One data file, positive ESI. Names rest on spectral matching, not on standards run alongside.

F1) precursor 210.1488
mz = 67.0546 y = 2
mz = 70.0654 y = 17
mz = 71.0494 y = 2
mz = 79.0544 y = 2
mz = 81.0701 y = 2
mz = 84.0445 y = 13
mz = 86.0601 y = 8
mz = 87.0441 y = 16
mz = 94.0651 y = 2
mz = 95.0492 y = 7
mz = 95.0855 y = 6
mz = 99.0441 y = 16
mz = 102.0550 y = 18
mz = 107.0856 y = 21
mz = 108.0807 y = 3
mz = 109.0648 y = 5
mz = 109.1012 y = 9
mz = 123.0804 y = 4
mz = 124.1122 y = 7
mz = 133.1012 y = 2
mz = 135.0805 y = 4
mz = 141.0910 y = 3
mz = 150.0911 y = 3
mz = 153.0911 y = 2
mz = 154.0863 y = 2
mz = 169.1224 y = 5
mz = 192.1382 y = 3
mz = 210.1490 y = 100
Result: Composition C12H20NO2+; not identified further. Eluted at 102 s.
Fragment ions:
  67.0546 C5H7+
  70.0654 C4H8N+
  71.0494 C4H7O+
  79.0544 C6H7+
  81.0701 C6H9+
  84.0445 C4H6NO+
  86.0601 C4H8NO+
  87.0441 C4H7O2+
  94.0651 C6H8N+
  95.0492 C6H7O+
  95.0855 C7H11+
  99.0441 C5H7O2+
  102.0550 C4H8NO2+
  107.0856 C8H11+
  108.0807 C7H10N+
  109.0648 C7H9O+
  109.1012 C8H13+
  123.0804 C8H11O+ loss of C4H9NO
  124.1122 C8H14N+ loss of C4H6O2
  133.1012 C10H13+ loss of C2H7NO2
  135.0805 C9H11O+ loss of C3H9NO
  141.0910 C8H13O2+ loss of C4H7N
  150.0911 C9H12NO+ loss of C3H8O
  153.0911 C9H13O2+ loss of C3H7N
  154.0863 C8H12NO2+ loss of C4H8
  169.1224 C10H17O2+ loss of C2H3N
  192.1382 C12H18NO+ loss of H2O
  210.1490 precursor

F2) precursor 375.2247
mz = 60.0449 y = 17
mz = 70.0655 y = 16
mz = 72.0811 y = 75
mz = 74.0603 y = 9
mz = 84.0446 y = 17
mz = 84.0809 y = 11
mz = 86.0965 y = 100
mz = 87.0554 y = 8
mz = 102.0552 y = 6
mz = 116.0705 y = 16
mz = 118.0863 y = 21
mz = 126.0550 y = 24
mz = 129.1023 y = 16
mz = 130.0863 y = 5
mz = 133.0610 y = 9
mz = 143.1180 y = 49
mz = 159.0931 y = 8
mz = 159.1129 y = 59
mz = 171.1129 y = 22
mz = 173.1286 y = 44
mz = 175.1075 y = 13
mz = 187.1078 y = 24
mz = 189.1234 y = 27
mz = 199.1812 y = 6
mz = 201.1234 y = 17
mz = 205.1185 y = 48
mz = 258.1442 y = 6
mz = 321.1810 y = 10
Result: Likely formula C16H30N4O6 ([M+H]+, ion C16H31N4O6+). Likely class: Polypeptides. Eluted at 83 s.
Fragment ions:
  60.0449 C2H6NO+
  70.0655 C4H8N+
  72.0811 C4H10N+
  74.0603 C3H8NO+
  84.0446 C4H6NO+
  84.0809 C5H10N+
  86.0965 C5H12N+
  87.0554 C3H7N2O+
  102.0552 C4H8NO2+
  116.0705 C5H10NO2+
  118.0863 C5H12NO2+
  126.0550 C6H8NO2+
  129.1023 C6H13N2O+
  130.0863 C6H12NO2+
  133.0610 C4H9N2O3+
  143.1180 C7H15N2O+
  159.1129 C7H15N2O2+
  171.1129 C8H15N2O2+
  173.1286 C8H17N2O2+
  175.1075 C7H15N2O3+
  187.1078 C8H15N2O3+
  189.1234 C8H17N2O3+
  199.1812 C11H23N2O+
  201.1234 C9H17N2O3+
  205.1185 C8H17N2O4+
  258.1442 C11H20N3O4+

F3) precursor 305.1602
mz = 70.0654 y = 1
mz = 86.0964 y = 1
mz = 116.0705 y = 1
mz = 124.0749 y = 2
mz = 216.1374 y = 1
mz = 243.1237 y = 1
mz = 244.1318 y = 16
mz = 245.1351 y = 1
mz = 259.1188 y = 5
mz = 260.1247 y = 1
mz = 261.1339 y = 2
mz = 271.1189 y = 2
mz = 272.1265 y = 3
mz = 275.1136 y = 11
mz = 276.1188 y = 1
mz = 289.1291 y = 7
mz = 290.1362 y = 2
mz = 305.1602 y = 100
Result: Likely formula C15H20N4O3 ([M+H]+, ion C15H21N4O3+). Eluted at 110 s.
Fragment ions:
  70.0654 C4H8N+
  86.0964 C5H12N+
  116.0705 C5H10NO2+
  124.0749 C7H10NO+
  216.1374 C14H18NO+ loss of CH3N3O2
  243.1237 C13H15N4O+ loss of C2H6O2
  259.1188 C13H15N4O2+ loss of C2H6O
  261.1339 C13H17N4O2+ loss of C2H4O
  271.1189 C14H15N4O2+ loss of CH6O
  272.1265 C14H16N4O2+•
  275.1136 C13H15N4O3+ loss of C2H6
  289.1291 C14H17N4O3+ loss of CH4
  290.1362 C14H18N4O3+•
  305.1602 precursor
Chance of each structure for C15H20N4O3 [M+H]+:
  COc1cc(Cc2c(C)nc(N)nc2N)cc(OC)c1OC, p=0.20
  COc1cc(Nc2cc(N(C)C)ncn2)cc(OC)c1OC, p=0.06
  CNc1ncc(Cc2cc(OC)c(OC)c(OC)c2)c(N)n1, p=0.06
  other, p=0.68

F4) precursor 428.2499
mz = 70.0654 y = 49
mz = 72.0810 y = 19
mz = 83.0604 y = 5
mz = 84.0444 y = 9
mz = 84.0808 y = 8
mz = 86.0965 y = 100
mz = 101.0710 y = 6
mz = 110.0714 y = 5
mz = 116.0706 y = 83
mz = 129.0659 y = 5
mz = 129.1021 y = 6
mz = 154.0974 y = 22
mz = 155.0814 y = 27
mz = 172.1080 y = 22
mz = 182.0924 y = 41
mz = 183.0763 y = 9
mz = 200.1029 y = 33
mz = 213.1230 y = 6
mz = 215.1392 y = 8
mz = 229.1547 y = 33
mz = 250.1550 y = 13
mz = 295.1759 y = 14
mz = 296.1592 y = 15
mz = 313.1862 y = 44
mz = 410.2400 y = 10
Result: Likely formula C19H33N5O6 ([M+H]+, ion C19H34N5O6+). Eluted at 97 s.
Fragment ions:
  70.0654 C4H8N+
  72.0810 C4H10N+
  83.0604 C4H7N2+
  84.0444 C4H6NO+
  84.0808 C5H10N+
  86.0965 C5H12N+
  101.0710 C4H9N2O+
  110.0714 C5H8N3+
  116.0706 C5H10NO2+
  129.0659 C5H9N2O2+
  129.1021 C6H13N2O+
  154.0974 C7H12N3O+
  155.0814 C7H11N2O2+
  172.1080 C7H14N3O2+
  182.0924 C8H12N3O2+
  183.0763 C8H11N2O3+
  200.1029 C8H14N3O3+
  213.1230 C10H17N2O3+
  215.1392 C10H19N2O3+
  229.1547 C11H21N2O3+
  250.1550 C13H20N3O2+
  295.1759 C14H23N4O3+
  296.1592 C14H22N3O4+
  313.1862 C14H25N4O4+
  410.2400 C19H32N5O5+ loss of H2O
Chance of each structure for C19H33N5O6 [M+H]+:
  CC(C)CC(NC(=O)C(C)NC(=O)C(N)CCC(N)=O)C(=O)N1CCCC1C(=O)O (in silico), p=0.13
  CCC(C)C(NC(=O)C(C)NC(=O)C(N)CCC(N)=O)C(=O)N1CCCC1C(=O)O (in silico), p=0.10
  other, p=0.77

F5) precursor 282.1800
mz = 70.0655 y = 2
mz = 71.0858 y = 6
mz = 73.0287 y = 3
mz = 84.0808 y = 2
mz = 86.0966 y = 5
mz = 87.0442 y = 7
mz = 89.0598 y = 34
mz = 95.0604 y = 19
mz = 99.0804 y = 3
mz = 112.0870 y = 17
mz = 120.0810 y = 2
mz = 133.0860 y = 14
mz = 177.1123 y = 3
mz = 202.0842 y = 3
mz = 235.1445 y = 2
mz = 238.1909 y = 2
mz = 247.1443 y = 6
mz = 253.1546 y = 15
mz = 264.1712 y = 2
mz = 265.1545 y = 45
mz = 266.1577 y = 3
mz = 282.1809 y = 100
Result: Composition C14H24N3O3+; not identified further. Eluted at 79 s.
Fragment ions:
  70.0655 C4H8N+
  71.0858 C5H11+
  73.0287 C3H5O2+
  84.0808 C5H10N+
  86.0966 C5H12N+
  87.0442 C4H7O2+
  95.0604 C5H7N2+
  99.0804 C6H11O+
  112.0870 C5H10N3+
  120.0810 C8H10N+
  235.1445 C13H19N2O2+ loss of CH5NO
  238.1909 C13H24N3O+ loss of CO2
  247.1443 C14H19N2O2+ loss of H2O + NH3
  253.1546 C13H21N2O3+ loss of CH3N
  264.1712 C14H22N3O2+ loss of H2O
  265.1545 C14H21N2O3+ loss of NH3
  282.1809 precursor
Chance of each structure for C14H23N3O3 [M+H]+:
  O=C(O)CCCCCCCC(=O)NCCc1cnc[nH]1 (in silico), p=0.12
  3-(1H-imidazol-5-yl)-2-(octanoylamino)propanoic acid, CCCCCCCC(=O)NC(Cc1cnc[nH]1)C(=O)O, p=0.06
  His-C8:0, CCCCCCCC(=O)NC(Cc1ncc[nH]1)C(=O)O, p=0.05
  other, p=0.77

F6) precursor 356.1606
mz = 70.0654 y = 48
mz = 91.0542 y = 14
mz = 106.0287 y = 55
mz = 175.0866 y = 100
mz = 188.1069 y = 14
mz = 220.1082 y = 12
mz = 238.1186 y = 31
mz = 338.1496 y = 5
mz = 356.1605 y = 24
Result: Likely formula C19H21N3O4 ([M+H]+, ion C19H22N3O4+). Eluted at 120 s.
Fragment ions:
  70.0654 C4H8N+
  91.0542 C7H7+
  106.0287 C6H4NO+
  175.0866 C10H11N2O+
  188.1069 C12H14NO+
  220.1082 C11H14N3O2+
  238.1186 C11H16N3O3+
  338.1496 C19H20N3O3+ loss of H2O
  356.1605 precursor

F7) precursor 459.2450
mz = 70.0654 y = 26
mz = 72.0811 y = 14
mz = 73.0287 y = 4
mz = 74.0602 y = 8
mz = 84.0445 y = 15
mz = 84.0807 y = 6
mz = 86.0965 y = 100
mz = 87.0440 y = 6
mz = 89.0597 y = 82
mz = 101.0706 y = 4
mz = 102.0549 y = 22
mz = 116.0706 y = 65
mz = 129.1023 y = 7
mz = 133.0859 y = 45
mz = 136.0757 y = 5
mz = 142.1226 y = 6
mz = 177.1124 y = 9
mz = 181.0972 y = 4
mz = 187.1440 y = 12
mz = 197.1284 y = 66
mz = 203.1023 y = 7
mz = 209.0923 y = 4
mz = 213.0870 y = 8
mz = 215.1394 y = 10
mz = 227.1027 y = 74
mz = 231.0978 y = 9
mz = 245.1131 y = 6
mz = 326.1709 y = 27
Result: Likely formula C20H34N4O8 ([M+H]+, ion C20H35N4O8+). Eluted at 86 s.
Fragment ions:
  70.0654 C4H8N+
  72.0811 C4H10N+
  73.0287 C3H5O2+
  74.0602 C3H8NO+
  84.0445 C4H6NO+
  84.0807 C5H10N+
  86.0965 C5H12N+
  87.0440 C4H7O2+
  89.0597 C4H9O2+
  101.0706 C4H9N2O+
  102.0549 C4H8NO2+
  116.0706 C5H10NO2+
  129.1023 C6H13N2O+
  133.0859 C6H13O3+
  136.0757 C8H10NO+
  142.1226 C8H16NO+
  181.0972 C9H13N2O2+
  187.1440 C9H19N2O2+
  197.1284 C10H17N2O2+
  203.1023 C8H15N2O4+
  209.0923 C10H13N2O3+
  213.0870 C9H13N2O4+
  215.1394 C10H19N2O3+
  227.1027 C10H15N2O4+
  231.0978 C9H15N2O5+
  245.1131 C10H17N2O5+
  326.1709 C15H24N3O5+

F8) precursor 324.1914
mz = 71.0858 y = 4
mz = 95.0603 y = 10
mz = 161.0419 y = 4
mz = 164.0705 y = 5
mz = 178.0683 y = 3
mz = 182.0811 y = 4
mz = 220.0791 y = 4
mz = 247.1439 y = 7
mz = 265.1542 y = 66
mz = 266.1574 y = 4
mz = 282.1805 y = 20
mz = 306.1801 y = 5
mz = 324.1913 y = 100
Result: Ion formula probably C16H26N3O4+. Eluted at 123 s.
Fragment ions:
  71.0858 C5H11+
  95.0603 C5H7N2+
  164.0705 C9H10NO2+
  182.0811 C9H12NO3+
  247.1439 C14H19N2O2+ loss of C2H7NO2
  265.1542 C14H21N2O3+ loss of C2H5NO
  282.1805 C14H24N3O3+ loss of C2H2O
  306.1801 C16H24N3O3+ loss of H2O
  324.1913 precursor

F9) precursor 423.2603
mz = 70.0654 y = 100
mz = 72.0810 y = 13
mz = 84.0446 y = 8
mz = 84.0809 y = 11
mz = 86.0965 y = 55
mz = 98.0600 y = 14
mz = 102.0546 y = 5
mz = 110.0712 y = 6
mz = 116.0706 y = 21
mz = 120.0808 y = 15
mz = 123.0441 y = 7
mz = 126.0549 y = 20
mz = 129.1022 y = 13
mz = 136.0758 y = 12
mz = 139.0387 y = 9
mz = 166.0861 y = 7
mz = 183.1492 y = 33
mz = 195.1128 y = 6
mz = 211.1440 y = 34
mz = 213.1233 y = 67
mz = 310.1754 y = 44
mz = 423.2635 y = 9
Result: Likely formula C21H34N4O5 ([M+H]+, ion C21H35N4O5+). Eluted at 90 s.
Fragment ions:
  70.0654 C4H8N+
  72.0810 C4H10N+
  84.0446 C4H6NO+
  84.0809 C5H10N+
  86.0965 C5H12N+
  98.0600 C5H8NO+
  102.0546 C4H8NO2+
  110.0712 C5H8N3+
  116.0706 C5H10NO2+
  120.0808 C8H10N+
  123.0441 C7H7O2+
  126.0549 C6H8NO2+
  129.1022 C6H13N2O+
  136.0758 C8H10NO+
  139.0387 C7H7O3+
  166.0861 C9H12NO2+
  183.1492 C10H19N2O+
  195.1128 C10H15N2O2+
  211.1440 C11H19N2O2+
  213.1233 C10H17N2O3+
  310.1754 C15H24N3O4+
  423.2635 precursor
Chance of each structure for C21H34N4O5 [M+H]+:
  CC(C)CC(N)C(=O)N1CCCC1C(=O)N1CCCC1C(=O)N1CCCC1C(=O)O (in silico), p=0.12
  CCC(C)C(N)C(=O)N1CCCC1C(=O)N1CCCC1C(=O)N1CCCC1C(=O)O (in silico), p=0.09
  other, p=0.79

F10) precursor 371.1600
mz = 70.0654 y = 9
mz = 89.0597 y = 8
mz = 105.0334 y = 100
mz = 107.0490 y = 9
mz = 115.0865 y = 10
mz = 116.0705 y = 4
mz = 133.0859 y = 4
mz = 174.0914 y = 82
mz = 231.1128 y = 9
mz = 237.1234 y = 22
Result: Likely formula C20H22N2O5 ([M+H]+, ion C20H23N2O5+). Eluted at 124 s.
Fragment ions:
  70.0654 C4H8N+
  105.0334 C7H5O+
  107.0490 C7H7O+
  115.0865 C5H11N2O+
  116.0705 C5H10NO2+
  174.0914 C11H12NO+
  231.1128 C13H15N2O2+
  237.1234 C12H17N2O3+
Chance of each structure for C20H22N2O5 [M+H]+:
  O=C(Cc1ccc(O)cc1)NC(CCCNC(=O)c1ccccc1)C(=O)O (in silico), p=0.15
  other, p=0.85

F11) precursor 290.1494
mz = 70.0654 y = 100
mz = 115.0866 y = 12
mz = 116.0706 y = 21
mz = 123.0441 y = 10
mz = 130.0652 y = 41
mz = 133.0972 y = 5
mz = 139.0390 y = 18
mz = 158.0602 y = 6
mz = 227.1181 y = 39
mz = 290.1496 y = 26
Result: Likely formula C15H19N3O3 ([M+H]+, ion C15H20N3O3+). Eluted at 82 s.
Fragment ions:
  70.0654 C4H8N+
  115.0866 C5H11N2O+
  116.0706 C5H10NO2+
  123.0441 C7H7O2+
  130.0652 C9H8N+
  133.0972 C5H13N2O2+
  139.0390 C7H7O3+
  158.0602 C10H8NO+
  227.1181 C14H15N2O+ loss of CH5NO2
  290.1496 precursor
Chance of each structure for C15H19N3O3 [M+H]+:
  2-amino-5-[[2-(1H-indol-3-yl)acetyl]amino]pentanoic acid, NC(CCCNC(=O)Cc1c[nH]c2ccccc12)C(=O)O (in silico), p=0.20
  other, p=0.80

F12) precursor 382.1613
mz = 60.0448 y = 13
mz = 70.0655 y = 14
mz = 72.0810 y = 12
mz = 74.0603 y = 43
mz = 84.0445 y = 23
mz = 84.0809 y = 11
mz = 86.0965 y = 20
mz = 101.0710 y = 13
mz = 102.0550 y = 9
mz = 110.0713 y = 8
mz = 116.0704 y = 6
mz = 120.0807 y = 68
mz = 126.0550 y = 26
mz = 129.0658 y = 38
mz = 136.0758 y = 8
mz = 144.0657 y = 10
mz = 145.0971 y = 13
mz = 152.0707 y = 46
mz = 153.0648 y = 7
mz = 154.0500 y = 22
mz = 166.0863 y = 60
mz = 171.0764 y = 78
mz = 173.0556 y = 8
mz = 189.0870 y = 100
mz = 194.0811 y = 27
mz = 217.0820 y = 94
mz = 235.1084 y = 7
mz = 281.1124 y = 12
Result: Likely formula C17H23N3O7 ([M+H]+, ion C17H24N3O7+). Eluted at 83 s.
Fragment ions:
  60.0448 C2H6NO+
  70.0655 C4H8N+
  72.0810 C4H10N+
  74.0603 C3H8NO+
  84.0445 C4H6NO+
  84.0809 C5H10N+
  86.0965 C5H12N+
  101.0710 C4H9N2O+
  102.0550 C4H8NO2+
  110.0713 C5H8N3+
  116.0704 C5H10NO2+
  120.0807 C8H10N+
  126.0550 C6H8NO2+
  129.0658 C5H9N2O2+
  136.0758 C8H10NO+
  144.0657 C6H10NO3+
  145.0971 C6H13N2O2+
  152.0707 C8H10NO2+
  153.0648 C7H9N2O2+
  154.0500 C7H8NO3+
  166.0863 C9H12NO2+
  171.0764 C7H11N2O3+
  173.0556 C6H9N2O4+
  189.0870 C7H13N2O4+
  194.0811 C10H12NO3+
  217.0820 C8H13N2O5+
  235.1084 C12H15N2O3+
  281.1124 C13H17N2O5+
Chance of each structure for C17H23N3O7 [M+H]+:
  Asp-Thr-Phe, CC(O)C(NC(=O)C(N)CC(=O)O)C(=O)NC(Cc1ccccc1)C(=O)O, p=0.09
  Ser-Glu-Phe, NC(CO)C(=O)NC(CCC(=O)O)C(=O)NC(Cc1ccccc1)C(=O)O, p=0.07
  Glu-Ser-Phe, NC(CCC(=O)O)C(=O)NC(CO)C(=O)NC(Cc1ccccc1)C(=O)O, p=0.04
  other, p=0.80

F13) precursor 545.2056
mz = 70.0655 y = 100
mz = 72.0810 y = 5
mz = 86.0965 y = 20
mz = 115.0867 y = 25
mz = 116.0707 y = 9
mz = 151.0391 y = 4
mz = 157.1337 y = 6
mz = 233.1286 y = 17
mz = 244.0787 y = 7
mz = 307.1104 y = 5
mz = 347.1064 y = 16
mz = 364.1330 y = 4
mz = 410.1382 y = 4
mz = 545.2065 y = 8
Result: Likely formula C26H32N4O7S ([M+H]+, ion C26H33N4O7S+). Eluted at 109 s.
Fragment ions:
  70.0655 C4H8N+
  72.0810 C4H10N+
  86.0965 C5H12N+
  115.0867 C5H11N2O+
  116.0707 C5H10NO2+
  151.0391 C8H7O3+
  157.1337 C8H17N2O+
  233.1286 C13H17N2O2+
  244.0787 C14H14NOS+
  410.1382 C18H24N3O6S+
  545.2065 precursor

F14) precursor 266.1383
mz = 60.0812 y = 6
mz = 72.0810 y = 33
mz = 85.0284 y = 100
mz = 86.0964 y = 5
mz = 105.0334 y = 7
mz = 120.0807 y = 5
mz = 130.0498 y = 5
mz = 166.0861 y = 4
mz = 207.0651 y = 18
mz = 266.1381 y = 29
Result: Level 3: C14H20NO4 | [M]+ | Benzoyl-carnitine or isomer | C[N+](C)(C)CC(CC(=O)O)OC(=O)c1ccccc1. Eluted at 92 s.
Fragment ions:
  60.0812 C3H10N+
  85.0284 C4H5O2+
  105.0334 C7H5O+
  207.0651 C11H11O4+ loss of C3H9N
  266.1381 precursor

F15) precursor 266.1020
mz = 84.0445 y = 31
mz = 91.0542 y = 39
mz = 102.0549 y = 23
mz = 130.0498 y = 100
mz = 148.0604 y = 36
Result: C13H15NO5, seen as [M+H]+. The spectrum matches N-Phenylacetylglutamic acid, OC(=O)CCC(NC(=O)Cc1ccccc1)C(=O)O (MSI level 2). Eluted at 114 s.
Fragment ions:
  84.0445 C4H6NO+
  91.0542 C7H7+ benzyl/tropylium
  102.0549 C4H8NO2+
  130.0498 C5H8NO3+
  148.0604 C5H10NO4+ (piece *NC(CCC(=O)O)C(=O)O)

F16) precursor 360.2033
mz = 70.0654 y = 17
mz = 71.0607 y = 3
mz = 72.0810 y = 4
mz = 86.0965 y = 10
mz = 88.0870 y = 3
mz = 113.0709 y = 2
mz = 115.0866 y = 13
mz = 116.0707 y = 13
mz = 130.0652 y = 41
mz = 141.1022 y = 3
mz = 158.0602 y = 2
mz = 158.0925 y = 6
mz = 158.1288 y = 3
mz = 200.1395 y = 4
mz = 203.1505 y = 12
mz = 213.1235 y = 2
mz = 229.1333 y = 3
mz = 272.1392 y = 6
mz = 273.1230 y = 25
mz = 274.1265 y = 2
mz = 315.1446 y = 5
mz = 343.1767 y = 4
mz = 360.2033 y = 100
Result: Likely formula C18H25N5O3 ([M+H]+, ion C18H26N5O3+). Likely class: Carboxylic acids and derivatives. Eluted at 110 s.
Fragment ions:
  70.0654 C4H8N+
  71.0607 C3H7N2+
  72.0810 C4H10N+
  86.0965 C5H12N+
  88.0870 C3H10N3+
  113.0709 C5H9N2O+
  115.0866 C5H11N2O+
  116.0707 C5H10NO2+
  130.0652 C9H8N+
  141.1022 C7H13N2O+
  158.0602 C10H8NO+
  158.0925 C6H12N3O2+
  158.1288 C7H16N3O+
  200.1395 C9H18N3O2+
  203.1505 C8H19N4O2+
  213.1235 C10H17N2O3+
  229.1333 C14H17N2O+
  272.1392 C15H18N3O2+ loss of C3H8N2O
  273.1230 C15H17N2O3+ loss of C3H9N3
  315.1446 C16H19N4O3+ loss of C2H7N
  343.1767 C18H23N4O3+ loss of NH3
  360.2033 precursor
Chance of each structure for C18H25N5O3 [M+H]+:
  CN(C)C(=N)NCCCC(NC(=O)Cc1c[nH]c2ccccc12)C(=O)O (in silico), p=0.22
  other, p=0.78

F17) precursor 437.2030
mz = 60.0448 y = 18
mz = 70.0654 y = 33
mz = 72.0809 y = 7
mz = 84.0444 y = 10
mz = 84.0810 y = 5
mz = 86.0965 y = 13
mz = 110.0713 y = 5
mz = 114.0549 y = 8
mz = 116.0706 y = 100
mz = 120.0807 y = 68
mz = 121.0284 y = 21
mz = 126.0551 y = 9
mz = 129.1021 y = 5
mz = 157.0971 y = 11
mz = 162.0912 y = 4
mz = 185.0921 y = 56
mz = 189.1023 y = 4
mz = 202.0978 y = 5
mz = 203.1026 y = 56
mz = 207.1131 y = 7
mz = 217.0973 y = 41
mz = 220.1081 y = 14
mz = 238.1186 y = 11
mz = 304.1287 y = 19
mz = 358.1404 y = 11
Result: Likely formula C20H28N4O7 ([M+H]+, ion C20H29N4O7+). Eluted at 86 s.
Fragment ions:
  60.0448 C2H6NO+
  70.0654 C4H8N+
  72.0809 C4H10N+
  84.0444 C4H6NO+
  84.0810 C5H10N+
  86.0965 C5H12N+
  110.0713 C5H8N3+
  114.0549 C5H8NO2+
  116.0706 C5H10NO2+
  120.0807 C8H10N+
  121.0284 C7H5O2+
  126.0551 C6H8NO2+
  129.1021 C6H13N2O+
  157.0971 C7H13N2O2+
  162.0912 C10H12NO+
  185.0921 C8H13N2O3+
  189.1023 C11H13N2O+
  202.0978 C11H12N3O+
  203.1026 C8H15N2O4+
  207.1131 C11H15N2O2+
  217.0973 C12H13N2O2+
  220.1081 C11H14N3O2+
  238.1186 C11H16N3O3+
  304.1287 C15H18N3O4+
  358.1404 C18H20N3O5+ loss of C2H9NO2
Chance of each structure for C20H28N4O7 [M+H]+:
  NC(Cc1ccccc1)C(=O)NC(CO)C(=O)NC(CO)C(=O)N1CCCC1C(=O)O (in silico), p=0.16
  other, p=0.84

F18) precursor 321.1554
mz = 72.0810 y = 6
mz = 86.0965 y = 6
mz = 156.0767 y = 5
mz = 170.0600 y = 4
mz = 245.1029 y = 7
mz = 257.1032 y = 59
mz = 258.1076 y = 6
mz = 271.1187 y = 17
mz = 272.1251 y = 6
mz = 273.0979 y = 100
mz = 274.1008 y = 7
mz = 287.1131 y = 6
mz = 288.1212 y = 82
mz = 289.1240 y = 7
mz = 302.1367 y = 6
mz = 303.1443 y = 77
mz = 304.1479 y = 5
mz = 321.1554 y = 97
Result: Likely formula C15H20N4O4 ([M+H]+, ion C15H21N4O4+). Eluted at 80 s.
Fragment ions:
  72.0810 C4H10N+
  86.0965 C5H12N+
  156.0767 C6H10N3O2+
  170.0600 C11H8NO+
  245.1029 C12H13N4O2+ loss of C3H8O2
  257.1032 C13H13N4O2+ loss of C2H8O2
  271.1187 C14H15N4O2+ loss of CH6O2
  273.0979 C13H13N4O3+ loss of C2H8O
  287.1131 C14H15N4O3+ loss of CH6O
  288.1212 C14H16N4O3+•
  303.1443 C15H19N4O3+ loss of H2O
  321.1554 precursor

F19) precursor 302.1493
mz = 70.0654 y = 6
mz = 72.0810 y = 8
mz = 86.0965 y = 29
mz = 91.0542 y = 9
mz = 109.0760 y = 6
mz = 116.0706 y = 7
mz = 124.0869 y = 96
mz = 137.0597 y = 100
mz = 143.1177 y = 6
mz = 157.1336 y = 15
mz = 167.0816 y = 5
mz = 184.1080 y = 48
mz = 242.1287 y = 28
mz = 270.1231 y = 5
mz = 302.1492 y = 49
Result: Likely formula C16H19N3O3 ([M+H]+, ion C16H20N3O3+). Eluted at 95 s.
Fragment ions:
  70.0654 C4H8N+
  72.0810 C4H10N+
  86.0965 C5H12N+
  91.0542 C7H7+
  109.0760 C6H9N2+
  116.0706 C5H10NO2+
  124.0869 C6H10N3+
  137.0597 C8H9O2+
  143.1177 C7H15N2O+
  167.0816 C8H11N2O2+
  184.1080 C8H14N3O2+
  242.1287 C14H16N3O+ loss of C2H4O2
  270.1231 C15H16N3O2+ loss of CH4O
  302.1492 precursor
Chance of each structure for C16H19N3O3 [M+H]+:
  COC(=O)C(Cc1ccc(O)cc1)Nc1nc(C)cc(C)n1, p=0.14
  other, p=0.86

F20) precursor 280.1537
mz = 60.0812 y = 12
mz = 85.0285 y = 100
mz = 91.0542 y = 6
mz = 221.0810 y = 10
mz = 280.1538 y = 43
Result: C15H22NO4, seen as [M]+. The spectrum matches Phenylacetyl-carnitine, C[N+](C)(C)CC(CC(=O)O)OC(=O)Cc1ccccc1 (MSI level 2). Eluted at 100 s.
Fragment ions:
  60.0812 C3H10N+ protonated trimethylamine
  85.0285 C4H5O2+ acylcarnitine marker
  91.0542 C7H7+ benzyl/tropylium
  221.0810 C12H13O4+ (piece *CC(CC(=O)O)OC(=O)Cc1ccccc1)
  280.1538 precursor

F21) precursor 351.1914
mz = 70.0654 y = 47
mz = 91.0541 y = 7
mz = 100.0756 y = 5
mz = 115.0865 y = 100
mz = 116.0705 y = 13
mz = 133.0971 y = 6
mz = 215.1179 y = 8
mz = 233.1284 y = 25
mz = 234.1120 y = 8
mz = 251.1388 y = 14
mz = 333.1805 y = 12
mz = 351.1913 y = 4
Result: C18H27N2O5+ fits the precursor and fragments; [M+H]+ of C18H26N2O5. Structure not assigned. Eluted at 124 s.
Fragment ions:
  70.0654 C4H8N+
  91.0541 C7H7+
  100.0756 C5H10NO+
  115.0865 C5H11N2O+
  116.0705 C5H10NO2+
  133.0971 C5H13N2O2+
  215.1179 C13H15N2O+
  233.1284 C13H17N2O2+
  234.1120 C13H16NO3+
  251.1388 C13H19N2O3+
  333.1805 C18H25N2O4+ loss of H2O
  351.1913 precursor

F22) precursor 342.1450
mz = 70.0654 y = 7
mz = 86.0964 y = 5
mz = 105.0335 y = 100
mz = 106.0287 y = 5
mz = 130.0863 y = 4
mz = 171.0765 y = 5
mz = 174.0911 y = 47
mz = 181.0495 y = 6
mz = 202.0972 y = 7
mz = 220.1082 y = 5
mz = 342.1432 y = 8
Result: Likely formula C18H19N3O4 ([M+H]+, ion C18H20N3O4+). Eluted at 118 s.
Fragment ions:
  70.0654 C4H8N+
  86.0964 C5H12N+
  105.0335 C7H5O+
  106.0287 C6H4NO+
  130.0863 C6H12NO2+
  171.0765 C7H11N2O3+
  174.0911 C11H12NO+
  181.0495 C9H9O4+
  202.0972 C11H12N3O+
  220.1082 C11H14N3O2+
  342.1432 precursor
Chance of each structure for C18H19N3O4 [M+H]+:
  O=C(NCCCC(NC(=O)c1cccnc1)C(=O)O)c1ccccc1 (in silico), p=0.14
  O=C(NCCCC(NC(=O)c1ccccc1)C(=O)O)c1cccnc1 (in silico), p=0.11
  other, p=0.75

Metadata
Source given for the study: environmental samples
Mass spectrometer: Q Exactive
Study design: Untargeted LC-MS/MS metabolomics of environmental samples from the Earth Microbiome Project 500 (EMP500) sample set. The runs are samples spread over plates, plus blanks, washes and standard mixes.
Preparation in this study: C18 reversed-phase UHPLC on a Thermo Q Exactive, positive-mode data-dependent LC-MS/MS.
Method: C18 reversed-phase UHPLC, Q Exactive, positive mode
Data set: EMP 500 Metabolomics
Tags: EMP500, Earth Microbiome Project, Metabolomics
